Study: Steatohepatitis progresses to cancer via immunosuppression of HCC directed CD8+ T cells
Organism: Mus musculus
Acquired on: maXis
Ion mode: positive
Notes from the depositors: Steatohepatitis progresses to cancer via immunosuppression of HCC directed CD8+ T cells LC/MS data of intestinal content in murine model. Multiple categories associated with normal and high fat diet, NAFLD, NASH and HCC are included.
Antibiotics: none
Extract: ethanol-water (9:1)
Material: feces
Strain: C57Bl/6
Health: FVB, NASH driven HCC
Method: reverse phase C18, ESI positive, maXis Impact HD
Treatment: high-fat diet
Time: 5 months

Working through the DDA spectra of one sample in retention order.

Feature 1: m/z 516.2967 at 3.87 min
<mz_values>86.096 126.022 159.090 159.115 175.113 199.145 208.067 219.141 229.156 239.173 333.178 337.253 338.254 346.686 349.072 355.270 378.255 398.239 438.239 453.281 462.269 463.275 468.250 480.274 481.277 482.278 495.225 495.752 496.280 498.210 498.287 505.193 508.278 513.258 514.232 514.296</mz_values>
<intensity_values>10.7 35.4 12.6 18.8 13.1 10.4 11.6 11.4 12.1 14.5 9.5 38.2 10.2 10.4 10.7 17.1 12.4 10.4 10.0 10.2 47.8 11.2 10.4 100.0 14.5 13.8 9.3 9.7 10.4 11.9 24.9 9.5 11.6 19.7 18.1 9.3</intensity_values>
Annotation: Composition C26H46NO7S+; not identified further. Likely class: Steroids and steroid derivatives.
Candidates for C26H45NO7S [M+H]+, with the chance of each: taurohyocholic acid, CC(CCC(=O)NCCS(=O)(=O)O)C1CCC2C3C(O)C(O)C4CC(O)CCC4(C)C3CCC12C (10%); CC(CCC(=O)NCCS(=O)(=O)O)C1CCC2C3(O)CCC4CC(O)CCC4(C)C3CC(O)C12C (4%); none of these (86%)
Assigned peaks: 86.096 = C5H12N+; 126.022 = C2H8NO3S+; 159.115 = C12H15+; 175.113 = C9H19OS+; 219.141 = C11H23O2S+; 229.156 = C16H21O+; 453.281 = C25H41O7+; 462.269 = C26H40NO4S+; 480.274 = C26H42NO5S+; 498.287 = C26H44NO6S+

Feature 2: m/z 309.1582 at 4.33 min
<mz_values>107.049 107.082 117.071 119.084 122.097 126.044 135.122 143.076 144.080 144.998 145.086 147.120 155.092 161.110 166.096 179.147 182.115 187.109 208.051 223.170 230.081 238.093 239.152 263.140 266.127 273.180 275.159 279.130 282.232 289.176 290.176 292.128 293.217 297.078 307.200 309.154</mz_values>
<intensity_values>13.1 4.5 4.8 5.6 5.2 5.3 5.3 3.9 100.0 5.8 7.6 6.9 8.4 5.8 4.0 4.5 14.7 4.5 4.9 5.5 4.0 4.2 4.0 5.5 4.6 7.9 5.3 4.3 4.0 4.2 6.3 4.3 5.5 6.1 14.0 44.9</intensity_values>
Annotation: C19H21N2O2+; most likely C19H20N2O2 as [M+H]+. No structure assigned. Likely class: Indoles and derivatives.
Assigned peaks: 107.049 = C7H7O+; 107.082 = C3H11N2O2+; 119.084 = C9H11+; 122.097 = C8H12N+; 144.080 = C10H10N+; 239.152 = C16H19N2+

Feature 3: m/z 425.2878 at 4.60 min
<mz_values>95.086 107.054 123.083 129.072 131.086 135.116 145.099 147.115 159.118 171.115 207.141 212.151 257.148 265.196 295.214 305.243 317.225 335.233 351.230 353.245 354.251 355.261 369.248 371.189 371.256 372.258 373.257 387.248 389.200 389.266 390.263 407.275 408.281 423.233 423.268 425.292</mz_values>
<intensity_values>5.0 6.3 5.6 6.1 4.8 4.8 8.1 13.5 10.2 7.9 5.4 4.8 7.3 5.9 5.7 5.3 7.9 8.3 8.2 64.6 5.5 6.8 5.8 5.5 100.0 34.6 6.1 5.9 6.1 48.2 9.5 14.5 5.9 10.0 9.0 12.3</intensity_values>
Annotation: C24H41O6+; most likely C24H40O6 as [M+H]+. No structure assigned. Likely class: Steroids and steroid derivatives.
Assigned peaks: 95.086 = C7H11+; 131.086 = C10H11+; 135.116 = C10H15+; 145.099 = C11H13+; 147.115 = C11H15+; 171.115 = C13H15+; 335.233 = C24H31O+; 353.245 = C24H33O2+; 371.256 = C24H35O3+; 373.257 = C20H37O6+; 389.266 = C24H37O4+; 407.275 = C24H39O5+; 425.292 = C24H41O6+ (precursor)

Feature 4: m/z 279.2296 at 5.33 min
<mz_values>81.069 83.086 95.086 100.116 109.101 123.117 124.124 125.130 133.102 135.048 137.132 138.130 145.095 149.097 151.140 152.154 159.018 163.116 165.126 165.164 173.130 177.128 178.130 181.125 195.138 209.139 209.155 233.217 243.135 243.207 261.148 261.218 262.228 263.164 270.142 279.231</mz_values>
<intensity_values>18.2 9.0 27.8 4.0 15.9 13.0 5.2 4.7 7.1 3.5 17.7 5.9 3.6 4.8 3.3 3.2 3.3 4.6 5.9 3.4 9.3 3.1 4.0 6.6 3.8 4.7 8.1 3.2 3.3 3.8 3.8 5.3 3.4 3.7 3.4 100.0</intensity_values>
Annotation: Composition C18H31O2+; not identified further.
Assigned peaks: 81.069 = C6H9+; 83.086 = C6H11+; 95.086 = C7H11+; 109.101 = C8H13+; 123.117 = C9H15+; 133.102 = C10H13+; 137.132 = C10H17+; 165.126 = C11H17O+; 165.164 = C12H21+; 177.128 = C12H17O+; 195.138 = C12H19O2+; 261.218 = C18H29O+; 279.231 = C18H31O2+ (precursor)

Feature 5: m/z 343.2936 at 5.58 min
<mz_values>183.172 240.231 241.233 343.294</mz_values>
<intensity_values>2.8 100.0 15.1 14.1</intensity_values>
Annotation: Composition C19H39N2O3+; not identified further. Likely class: Carboxylic acids and derivatives.
Assigned peaks: 240.231 = C15H30NO+; 343.294 = C19H39N2O3+ (precursor)

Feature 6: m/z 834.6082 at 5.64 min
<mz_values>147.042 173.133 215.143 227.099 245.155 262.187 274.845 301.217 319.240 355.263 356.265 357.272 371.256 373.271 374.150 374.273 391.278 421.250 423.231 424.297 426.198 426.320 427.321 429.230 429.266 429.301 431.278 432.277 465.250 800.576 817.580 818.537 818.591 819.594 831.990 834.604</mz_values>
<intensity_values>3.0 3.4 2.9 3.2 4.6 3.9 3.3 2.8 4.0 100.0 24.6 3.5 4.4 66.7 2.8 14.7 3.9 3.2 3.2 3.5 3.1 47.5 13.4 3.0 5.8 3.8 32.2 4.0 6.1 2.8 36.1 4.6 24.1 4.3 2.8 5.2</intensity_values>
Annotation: Composition C48H84NO10+; not identified further. Likely class: Steroids and steroid derivatives.
Assigned peaks: 355.263 = C24H35O2+; 371.256 = C24H35O3+; 373.271 = C24H37O3+; 426.320 = C24H44NO5+; 429.266 = C19H41O10+; 431.278 = C26H39O5+; 465.250 = C25H37O8+; 817.580 = C48H81O10+; 834.604 = C48H84NO10+ (precursor)

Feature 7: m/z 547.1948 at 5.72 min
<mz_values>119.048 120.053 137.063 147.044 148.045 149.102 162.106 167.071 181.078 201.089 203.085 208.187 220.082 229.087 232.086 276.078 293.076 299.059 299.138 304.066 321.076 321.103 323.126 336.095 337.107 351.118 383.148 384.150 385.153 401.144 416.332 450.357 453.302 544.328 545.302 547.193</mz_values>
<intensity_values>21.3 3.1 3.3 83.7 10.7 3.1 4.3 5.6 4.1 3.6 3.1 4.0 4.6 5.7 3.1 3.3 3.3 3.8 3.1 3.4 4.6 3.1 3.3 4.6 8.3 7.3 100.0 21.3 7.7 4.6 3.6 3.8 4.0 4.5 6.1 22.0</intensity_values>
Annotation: Composition C31H31O9+; not identified further.
Assigned peaks: 119.048 = C8H7O+; 147.044 = C9H7O2+; 321.076 = C19H13O5+; 337.107 = C20H17O5+; 383.148 = C22H23O6+; 547.193 = C31H31O9+ (precursor)

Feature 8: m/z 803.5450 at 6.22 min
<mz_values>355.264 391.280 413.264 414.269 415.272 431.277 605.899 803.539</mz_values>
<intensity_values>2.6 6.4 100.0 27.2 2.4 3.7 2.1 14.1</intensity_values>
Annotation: Composition C48H76NaO8+; not identified further. Likely class: Steroids and steroid derivatives.

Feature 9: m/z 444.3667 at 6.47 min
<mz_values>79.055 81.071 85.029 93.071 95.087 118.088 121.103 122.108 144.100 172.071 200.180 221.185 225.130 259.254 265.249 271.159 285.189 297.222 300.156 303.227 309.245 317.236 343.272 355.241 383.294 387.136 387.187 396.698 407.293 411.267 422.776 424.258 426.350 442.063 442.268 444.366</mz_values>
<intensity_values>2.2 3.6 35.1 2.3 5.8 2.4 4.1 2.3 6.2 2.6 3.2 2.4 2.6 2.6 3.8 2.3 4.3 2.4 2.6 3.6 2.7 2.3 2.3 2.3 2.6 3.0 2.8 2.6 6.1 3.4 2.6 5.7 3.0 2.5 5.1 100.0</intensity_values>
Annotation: Fragments are those of a acylcarnitine. Mass fits CAR 18:0;O, C25H49NO5, as [M+H]+.
Assigned peaks: 79.055 = C6H7+; 81.071 = C6H9+; 85.029 = C4H5O2+; 265.249 = C18H33O+; 444.366 = C25H50NO5+ (precursor)

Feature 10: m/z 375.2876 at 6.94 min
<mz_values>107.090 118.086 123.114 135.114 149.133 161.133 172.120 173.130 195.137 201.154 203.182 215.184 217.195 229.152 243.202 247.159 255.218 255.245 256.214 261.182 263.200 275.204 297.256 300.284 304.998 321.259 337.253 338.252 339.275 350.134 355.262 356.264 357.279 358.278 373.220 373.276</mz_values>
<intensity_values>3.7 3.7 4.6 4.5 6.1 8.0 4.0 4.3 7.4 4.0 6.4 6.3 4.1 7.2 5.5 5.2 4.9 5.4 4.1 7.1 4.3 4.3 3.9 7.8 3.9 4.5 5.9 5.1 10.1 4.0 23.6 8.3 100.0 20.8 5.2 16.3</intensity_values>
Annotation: Composition C24H39O3+; not identified further. Likely class: Steroids and steroid derivatives.
Assigned peaks: 149.133 = C11H17+; 161.133 = C12H17+; 173.130 = C13H17+; 195.137 = C12H19O2+; 217.195 = C16H25+; 261.182 = C17H25O2+; 263.200 = C17H27O2+; 357.279 = C24H37O2+

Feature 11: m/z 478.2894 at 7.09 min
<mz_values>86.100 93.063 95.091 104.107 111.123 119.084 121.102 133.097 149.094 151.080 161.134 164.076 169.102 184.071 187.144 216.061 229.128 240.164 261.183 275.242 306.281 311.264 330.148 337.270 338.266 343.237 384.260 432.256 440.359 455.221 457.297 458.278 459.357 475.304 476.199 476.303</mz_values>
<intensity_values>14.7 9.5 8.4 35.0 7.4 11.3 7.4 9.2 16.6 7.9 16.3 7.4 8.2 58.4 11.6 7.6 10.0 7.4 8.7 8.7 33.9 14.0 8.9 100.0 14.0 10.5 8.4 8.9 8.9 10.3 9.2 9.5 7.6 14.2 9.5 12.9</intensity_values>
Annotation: Composition C23H45NO7P+; not identified further. Likely class: Glycerophospholipids.
Assigned peaks: 104.107 = C5H14NO+; 119.084 = C9H11+; 149.094 = C10H13O+; 184.071 = C5H15NO4P+; 216.061 = C5H15NO6P+; 261.183 = C17H25O2+; 337.270 = C21H37O3+; 338.266 = C20H36NO3+; 343.237 = C19H36O3P+

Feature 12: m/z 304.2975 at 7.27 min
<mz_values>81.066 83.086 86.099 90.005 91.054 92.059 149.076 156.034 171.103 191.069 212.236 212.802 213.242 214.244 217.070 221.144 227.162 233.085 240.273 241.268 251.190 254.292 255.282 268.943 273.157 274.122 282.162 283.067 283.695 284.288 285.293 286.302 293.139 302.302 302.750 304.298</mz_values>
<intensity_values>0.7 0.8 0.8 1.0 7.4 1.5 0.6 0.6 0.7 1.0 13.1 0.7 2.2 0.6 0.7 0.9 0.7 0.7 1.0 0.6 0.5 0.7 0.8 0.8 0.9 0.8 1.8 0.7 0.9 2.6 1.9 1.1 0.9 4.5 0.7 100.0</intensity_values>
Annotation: Benzododecinium, CCCCCCCCCCCC[N+](C)(C)Cc1ccccc1 or a close isomer (C21H38N, [M]+). Likely class: Benzene and substituted derivatives.
Candidates for C21H38N [M]+, with the chance of each: Benzododecinium, CCCCCCCCCCCC[N+](C)(C)Cc1ccccc1 (93%); none of these (7%)
Assigned peaks: 83.086 = C6H11+; 91.054 = C7H7+; 212.236 = C14H30N+; 304.298 = C21H38N+ (precursor)
